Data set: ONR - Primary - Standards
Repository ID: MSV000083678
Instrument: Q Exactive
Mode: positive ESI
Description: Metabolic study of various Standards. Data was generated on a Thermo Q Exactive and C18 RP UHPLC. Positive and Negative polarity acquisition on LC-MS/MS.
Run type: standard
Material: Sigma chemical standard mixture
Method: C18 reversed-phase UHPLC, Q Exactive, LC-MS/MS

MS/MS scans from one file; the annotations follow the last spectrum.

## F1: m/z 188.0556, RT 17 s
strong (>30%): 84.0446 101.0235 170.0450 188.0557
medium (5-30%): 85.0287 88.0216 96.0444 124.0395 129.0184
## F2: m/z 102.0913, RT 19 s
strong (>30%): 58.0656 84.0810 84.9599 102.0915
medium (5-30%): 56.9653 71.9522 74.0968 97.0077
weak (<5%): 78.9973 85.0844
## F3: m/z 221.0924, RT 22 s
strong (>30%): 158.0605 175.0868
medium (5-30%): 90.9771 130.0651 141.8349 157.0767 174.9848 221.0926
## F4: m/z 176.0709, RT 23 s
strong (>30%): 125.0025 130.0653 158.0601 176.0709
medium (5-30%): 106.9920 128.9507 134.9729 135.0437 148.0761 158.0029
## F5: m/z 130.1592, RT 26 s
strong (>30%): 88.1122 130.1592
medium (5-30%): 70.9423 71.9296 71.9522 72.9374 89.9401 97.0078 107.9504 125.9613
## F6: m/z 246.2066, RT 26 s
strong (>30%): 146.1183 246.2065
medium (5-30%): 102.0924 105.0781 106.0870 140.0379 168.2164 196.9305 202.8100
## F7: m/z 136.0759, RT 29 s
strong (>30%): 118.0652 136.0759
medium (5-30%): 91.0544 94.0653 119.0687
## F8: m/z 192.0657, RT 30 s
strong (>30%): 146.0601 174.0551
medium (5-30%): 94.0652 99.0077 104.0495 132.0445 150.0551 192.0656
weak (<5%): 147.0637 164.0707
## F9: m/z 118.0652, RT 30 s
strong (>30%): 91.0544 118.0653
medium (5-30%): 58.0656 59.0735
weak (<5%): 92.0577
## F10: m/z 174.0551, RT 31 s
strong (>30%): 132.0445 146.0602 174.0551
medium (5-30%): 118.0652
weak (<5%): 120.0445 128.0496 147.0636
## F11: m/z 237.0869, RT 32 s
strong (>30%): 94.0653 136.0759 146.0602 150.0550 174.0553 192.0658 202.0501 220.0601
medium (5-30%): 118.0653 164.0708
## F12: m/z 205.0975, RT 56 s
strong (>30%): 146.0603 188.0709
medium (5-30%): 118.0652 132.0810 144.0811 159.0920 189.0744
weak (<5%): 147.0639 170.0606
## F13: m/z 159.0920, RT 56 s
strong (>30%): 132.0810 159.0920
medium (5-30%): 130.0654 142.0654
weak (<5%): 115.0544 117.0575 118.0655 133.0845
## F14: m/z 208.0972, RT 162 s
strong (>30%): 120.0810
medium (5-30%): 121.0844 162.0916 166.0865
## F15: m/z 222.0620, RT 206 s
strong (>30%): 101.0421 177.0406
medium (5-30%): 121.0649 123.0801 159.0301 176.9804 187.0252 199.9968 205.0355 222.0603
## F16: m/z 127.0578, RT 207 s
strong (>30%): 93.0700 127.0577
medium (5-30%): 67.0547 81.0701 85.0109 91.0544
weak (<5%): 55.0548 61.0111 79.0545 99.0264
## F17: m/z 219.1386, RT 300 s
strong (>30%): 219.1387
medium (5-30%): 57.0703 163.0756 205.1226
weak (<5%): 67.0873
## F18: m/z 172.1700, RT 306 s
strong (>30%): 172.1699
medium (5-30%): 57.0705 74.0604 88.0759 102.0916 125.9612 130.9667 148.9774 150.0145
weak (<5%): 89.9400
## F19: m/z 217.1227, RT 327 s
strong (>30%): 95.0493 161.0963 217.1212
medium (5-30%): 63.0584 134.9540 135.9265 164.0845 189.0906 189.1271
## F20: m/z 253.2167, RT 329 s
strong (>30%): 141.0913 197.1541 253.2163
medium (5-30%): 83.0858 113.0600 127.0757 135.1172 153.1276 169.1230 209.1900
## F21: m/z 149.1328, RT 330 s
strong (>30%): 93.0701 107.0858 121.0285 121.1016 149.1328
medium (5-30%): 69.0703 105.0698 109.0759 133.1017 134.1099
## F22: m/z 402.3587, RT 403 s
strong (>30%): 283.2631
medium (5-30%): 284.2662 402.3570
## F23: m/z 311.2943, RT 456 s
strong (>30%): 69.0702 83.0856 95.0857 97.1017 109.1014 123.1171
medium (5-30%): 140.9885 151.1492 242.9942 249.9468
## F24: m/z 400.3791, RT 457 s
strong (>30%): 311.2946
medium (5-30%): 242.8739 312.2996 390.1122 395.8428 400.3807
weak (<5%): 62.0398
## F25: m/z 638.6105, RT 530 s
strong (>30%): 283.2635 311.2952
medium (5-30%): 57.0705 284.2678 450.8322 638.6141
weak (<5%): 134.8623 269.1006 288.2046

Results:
F1 (188.0556): Composition C7H10NO5+; not identified further.
Assigned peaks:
  m/z 188.0557 C7H10NO5+ precursor
  m/z 170.0450 C7H8NO4+ loss of H2O
  m/z 129.0184 C5H5O4+ loss of C2H5NO
  m/z 124.0395 C6H6NO2+ loss of CH2O2 + H2O
  m/z 101.0235 C4H5O3+ loss of C3H5NO2
  m/z 96.0444 C5H6NO+ loss of C2H4O4
  m/z 85.0287 C4H5O2+ loss of C3H5NO3
  m/z 84.0446 C4H6NO+ loss of C3H4O4
F2 (102.0913): Composition C5H12NO+; not identified further. May be an in-source fragment.
Assigned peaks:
  m/z 102.0915 C5H12NO+ precursor
  m/z 84.0810 C5H10N+ loss of H2O
  m/z 74.0968 C4H12N+ loss of CO
  m/z 58.0656 C3H8N+ loss of C2H4O
F3 (221.0924): C11H13N2O3+; most likely C11H12N2O3 as [M+H]+. No structure assigned.
Candidates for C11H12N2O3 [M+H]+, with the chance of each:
  Oxindolylalanine, NC(CC1C(=O)Nc2ccccc21)C(=O)O, p=0.37
  O=C(O)C1CC2c3ccccc3NOC2N1, p=0.04
  2-(3-amino-2-oxo-3,4-dihydro-1H-quinolin-4-yl)acetic acid, NC1C(=O)Nc2ccccc2C1CC(=O)O, p=0.04
  O=C(O)C1CC2(O)c3ccccc3NC2N1, p=0.03
  something else, p=0.52
Assigned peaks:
  m/z 221.0926 C11H13N2O3+ precursor
  m/z 175.0868 C10H11N2O+ loss of CH2O2
  m/z 158.0605 C10H8NO+ loss of CH5NO2
  m/z 157.0767 C10H9N2+ loss of CH2O2 + H2O
  m/z 130.0651 C9H8N+ loss of C2H5NO3
F4 (176.0709): Composition C10H10NO2+; not identified further.
Assigned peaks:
  m/z 176.0709 C10H10NO2+ precursor
  m/z 158.0601 C10H8NO+ loss of H2O
  m/z 148.0761 C9H10NO+ loss of CO
  m/z 135.0437 C8H7O2+ loss of C2H3N
  m/z 130.0653 C9H8N+ loss of CH2O2
F5 (130.1592): Composition C8H20N+; not identified further. Likely class: Organonitrogen compounds.
Assigned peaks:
  m/z 130.1592 C8H20N+ precursor
  m/z 88.1122 C5H14N+ loss of C3H6
F6 (246.2066): C13H28NO3+; most likely C13H27NO3 as [M+H]+. No structure assigned.
Candidates, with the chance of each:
  CC1(C)CC(O)CC(C)(C)N1CCOCCO as [M+H]+ (in silico), p=0.16
  CC1(C)CC(O)CC(C)(C)N1C(C)(O)CCO as [M+H]+, p=0.04
  CC(C)(O)CON1C(C)(C)CC(O)CC1(C)C as [M+H]+, p=0.04
  CC1(C)CC(O)CC(C)(C)[N+]1(CCO)CCO as [M]+, p=0.03
  something else, p=0.73
Assigned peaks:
  m/z 246.2065 C13H28NO3+ precursor
  m/z 146.1183 C7H16NO2+ loss of C6H12O
  m/z 106.0870 C4H12NO2+ loss of C9H16O
  m/z 102.0924 C5H12NO+ loss of C8H16O2
F7 (136.0759): Composition C8H10NO+; not identified further. May be an in-source fragment.
Assigned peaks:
  m/z 136.0759 C8H10NO+ precursor
  m/z 118.0652 C8H8N+ loss of H2O
  m/z 94.0653 C6H8N+ loss of C2H2O
  m/z 91.0544 C7H7+ loss of CH3NO
F8 (192.0657): Composition C10H10NO3+; not identified further. May be an in-source fragment. Co-elutes with F11, which gives this ion as a fragment: possibly formed in the source.
Assigned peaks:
  m/z 192.0656 C10H10NO3+ precursor
  m/z 174.0551 C10H8NO2+ loss of H2O
  m/z 164.0707 C9H10NO2+ loss of CO
  m/z 150.0551 C8H8NO2+ loss of C2H2O
  m/z 146.0601 C9H8NO+ loss of CH2O2
  m/z 132.0445 C8H6NO+ loss of C2H4O2
  m/z 104.0495 C7H6N+ loss of C3H4O3
  m/z 99.0077 C4H3O3+ loss of C6H7N
  m/z 94.0652 C6H8N+ loss of C4H2O3
F9 (118.0652): Composition C8H8N+; not identified further.
Assigned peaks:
  m/z 118.0653 C8H8N+ precursor
  m/z 91.0544 C7H7+ loss of HCN
F10 (174.0551): Composition C10H8NO2+; not identified further. May be an in-source fragment.
Assigned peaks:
  m/z 174.0551 C10H8NO2+ precursor
  m/z 146.0602 C9H8NO+ loss of CO
  m/z 132.0445 C8H6NO+ loss of C2H2O
  m/z 128.0496 C9H6N+ loss of CH2O2
  m/z 118.0652 C8H8N+ loss of C2O2
F11 (237.0869): Neutral formula C11H12N2O4 ([M+H]+); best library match Formylkynurenine, SMILES NC(CC(=O)c1ccccc1NC=O)C(=O)O. (Organic oxygen compounds > Organooxygen compounds).
Assigned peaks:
  m/z 220.0601 C11H10NO4+ loss of NH3
  m/z 202.0501 C11H8NO3+ loss of H2O + NH3
  m/z 192.0658 C10H10NO3+ loss of CH3NO
  m/z 174.0553 C10H8NO2+ loss of CH5NO2
  m/z 164.0708 C9H10NO2+ (piece *CC(=O)c1ccccc1NC=O)
  m/z 150.0550 C8H8NO2+ (piece *C(=O)c1ccccc1NC=O)
  m/z 146.0602 C9H8NO+ loss of C2H5NO3
  m/z 136.0759 C8H10NO+ loss of C3H3NO3
  m/z 118.0653 C8H8N+ loss of C3H5NO4
  m/z 94.0653 C6H8N+ loss of C5H5NO4
F12 (205.0975): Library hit: Tryptophan; C11H12N2O2; [M+H]+; NC(Cc1c[nH]c2ccccc12)C(=O)O. The isomer O=C(O)CNCc1c[nH]c2ccccc12 fits about as well. Belongs to Organoheterocyclic compounds > Indoles and derivatives.
Assigned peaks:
  m/z 188.0709 C11H10NO2+ loss of NH3
  m/z 170.0606 C11H8NO+ loss of H2O + NH3
  m/z 159.0920 C10H11N2+ loss of CH2O2
  m/z 146.0603 C9H8NO+ loss of C2H5NO
  m/z 144.0811 C10H10N+ loss of CH3NO2
  m/z 132.0810 C9H10N+ loss of C2H3NO2
  m/z 118.0652 C8H8N+ loss of C3H5NO2
F13 (159.0920): C10H11N2+; most likely C10H10N2 as [M+H]+. No structure assigned.
Candidates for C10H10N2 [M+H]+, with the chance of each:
  1,2,3,4-tetrahydropyrrolo[2,3-b]indole, c1ccc2c3c([nH]c2c1)NCC3, p=0.10
  something else, p=0.90
Assigned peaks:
  m/z 159.0920 C10H11N2+ precursor
  m/z 142.0654 C10H8N+ loss of NH3
  m/z 132.0810 C9H10N+ loss of HCN
  m/z 130.0654 C9H8N+ loss of CH3N
  m/z 118.0655 C8H8N+ loss of C2H3N
  m/z 115.0544 C9H7+ loss of CH4N2
F14 (208.0972): Level 2: N-acetylphenylalanine | C11H13NO3 | [M+H]+ | CC(=O)NC(Cc1ccccc1)C(=O)O. (Organic acids and derivatives > Carboxylic acids and derivatives).
Assigned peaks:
  m/z 166.0865 C9H12NO2+ loss of C2H2O
  m/z 162.0916 C10H12NO+ loss of CH2O2
  m/z 120.0810 C8H10N+ phenylalanine immonium
F15 (222.0620): Composition C8H16NO2S2+; not identified further. Likely class: Dithiolanes.
Assigned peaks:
  m/z 222.0603 C8H16NO2S2+ precursor
  m/z 205.0355 C8H13O2S2+ loss of NH3
  m/z 187.0252 C8H11OS2+ loss of H2O + NH3
  m/z 177.0406 C7H13OS2+ loss of CH3NO
  m/z 159.0301 C7H11S2+ loss of CH5NO2
  m/z 123.0801 C8H11O+ loss of H5NOS2
  m/z 121.0649 C8H9O+ loss of H7NOS2
  m/z 101.0421 C5H9S+ loss of C3H7NO2S
F16 (127.0578): Composition C7H11S+; not identified further.
Assigned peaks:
  m/z 127.0577 C7H11S+ precursor
  m/z 99.0264 C5H7S+ loss of C2H4
  m/z 93.0700 C7H9+ loss of H2S
  m/z 91.0544 C7H7+ loss of H4S
  m/z 85.0109 C4H5S+ loss of C3H6
  m/z 81.0701 C6H9+ loss of CH2S
  m/z 79.0545 C6H7+ loss of CH4S
  m/z 67.0547 C5H7+ loss of C2H4S
  m/z 61.0111 C2H5S+ loss of C5H6
  m/z 55.0548 C4H7+ loss of C3H4S
F17 (219.1386): Composition C14H19O2+; not identified further.
Assigned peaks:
  m/z 219.1387 C14H19O2+ precursor
  m/z 205.1226 C13H17O2+ loss of CH2
  m/z 163.0756 C10H11O2+ loss of C4H8
  m/z 57.0703 C4H9+ loss of C10H10O2
F18 (172.1700): C10H22NO+; most likely C10H21NO as [M+H]+. No structure assigned.
Candidates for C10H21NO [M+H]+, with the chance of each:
  Decanamide, CCCCCCCCCC(N)=O, p=0.48
  something else, p=0.52
Assigned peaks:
  m/z 172.1699 C10H22NO+ precursor
  m/z 102.0916 C5H12NO+ loss of C5H10
  m/z 88.0759 C4H10NO+ loss of C6H12
  m/z 74.0604 C3H8NO+ loss of C7H14
  m/z 57.0705 C4H9+ loss of C6H13NO
F19 (217.1227): Composition C14H17O2+; not identified further.
Assigned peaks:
  m/z 217.1212 C14H17O2+ precursor
  m/z 189.1271 C13H17O+ loss of CO
  m/z 189.0906 C12H13O2+ loss of C2H4
  m/z 161.0963 C11H13O+ loss of C3H4O
  m/z 95.0493 C6H7O+ loss of C8H10O
F20 (253.2167): Composition C16H29O2+; not identified further.
Assigned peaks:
  m/z 253.2163 C16H29O2+ precursor
  m/z 209.1900 C14H25O+ loss of C2H4O
  m/z 197.1541 C12H21O2+ loss of C4H8
  m/z 169.1230 C10H17O2+ loss of C6H12
  m/z 153.1276 C10H17O+ loss of C6H12O
  m/z 141.0913 C8H13O2+ loss of C8H16
  m/z 135.1172 C10H15+ loss of C6H14O2
  m/z 127.0757 C7H11O2+ loss of C9H18
  m/z 113.0600 C6H9O2+ loss of C10H20
  m/z 83.0858 C6H11+ loss of C10H18O2
F21 (149.1328): Composition C11H17+; not identified further.
Assigned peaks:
  m/z 149.1328 C11H17+ precursor
  m/z 134.1099 C10H14+•
  m/z 133.1017 C10H13+ loss of CH4
  m/z 121.1016 C9H13+ loss of C2H4
  m/z 107.0858 C8H11+ loss of C3H6
  m/z 105.0698 C8H9+ loss of C3H8
  m/z 93.0701 C7H9+ loss of C4H8
  m/z 69.0703 C5H9+ loss of C6H8
F22 (402.3587): Composition C23H48NO4+; not identified further.
Assigned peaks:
  m/z 402.3570 C23H48NO4+ precursor
  m/z 283.2631 C18H35O2+ loss of C5H13NO2
F23 (311.2943): Composition C20H39O2+; not identified further.
Assigned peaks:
  m/z 151.1492 C11H19+ loss of C9H20O2
  m/z 123.1171 C9H15+ loss of C11H24O2
  m/z 109.1014 C8H13+
  m/z 97.1017 C7H13+
  m/z 95.0857 C7H11+
  m/z 83.0856 C6H11+
  m/z 69.0702 C5H9+
F24 (400.3791): Composition C24H50NO3+; not identified further.
Assigned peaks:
  m/z 400.3807 C24H50NO3+ precursor
  m/z 311.2946 C20H39O2+ loss of C4H11NO
F25 (638.6105): Composition C40H80NO4+; not identified further.
Assigned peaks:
  m/z 638.6141 C40H80NO4+ precursor
  m/z 311.2952 C20H39O2+
  m/z 283.2635 C18H35O2+
  m/z 57.0705 C4H9+
